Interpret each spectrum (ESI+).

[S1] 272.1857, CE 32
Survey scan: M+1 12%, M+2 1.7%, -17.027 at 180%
79.0539   10 (C6H7+)
95.0853   37 (C7H11+)
97.0647   100 (C6H9O+)
99.0439   95 (C5H7O2+)
99.0803   16 (C6H11O+)
101.0596   23 (C5H9O2+)
109.1010   16 (C8H13+)
111.0440   27 (C6H7O2+)
115.0751   16 (C6H11O2+)
121.1009   16
123.0801   62
137.0958   46 (C9H13O+)
141.0906   50 (C8H13O2+)
157.0855   38 (C8H13O3+)
159.1163   13 (C12H15+)
167.1063   19 (C10H15O2+)
255.1224   23
255.1585   34 (C14H23O4+ (loss of NH3))
Composition C14H26NO4+; not identified further. Estimated probability 1.00. RT 115 s.

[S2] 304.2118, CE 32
83.0854   40 (C6H11+)
97.0646   48 (C6H9O+)
99.0439   44 (C5H7O2+)
99.0803   47 (C6H11O+)
101.0596   26 (C5H9O2+)
103.0389   27 (C4H7O3+)
109.0646   28 (C7H9O+)
111.0802   41 (C7H11O+)
113.0595   80 (C6H9O2+)
121.1009   41
123.0802   29
123.1165   29
125.0959   32 (C8H13O+)
127.0752   44 (C7H11O2+)
211.1328   47 (C12H19O3+ (loss of C3H11NO2))
228.2319   100
269.1748   40 (C15H25O4+ (loss of H2O + NH3))
287.1853   29 (C15H27O5+ (loss of NH3))
Composition C15H30NO5+; not identified further. Estimated probability 0.95. RT 114 s.

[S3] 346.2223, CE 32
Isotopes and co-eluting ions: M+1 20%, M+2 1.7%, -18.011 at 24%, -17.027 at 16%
57.0337   17 (C3H5O+)
69.0698   21 (C5H9+)
95.0854   43 (C7H11+)
97.0647   100 (C6H9O+)
99.0441   62 (C5H7O2+)
101.0597   36 (C5H9O2+)
109.1010   20 (C8H13+)
111.0803   50 (C7H11O+)
113.0595   97 (C6H9O2+)
115.0751   16 (C6H11O2+)
123.0801   48
137.0955   25 (C9H13O+)
157.0852   18 (C8H13O3+)
179.1057   29 (C11H15O2+)
271.1530   18 (C14H23O5+ (loss of C3H9NO))
311.1849   25 (C17H27O5+ (loss of H2O + NH3))
329.1959   44 (C17H29O6+ (loss of NH3))
346.2229   45 (precursor)
Composition C17H32NO6+; not identified further. Estimated probability 0.95. RT 115 s.

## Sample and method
Organism or sample type: Mus musculus
Mass spectrometer: Thermo Q Exactive HF hybrid Orbitrap
Run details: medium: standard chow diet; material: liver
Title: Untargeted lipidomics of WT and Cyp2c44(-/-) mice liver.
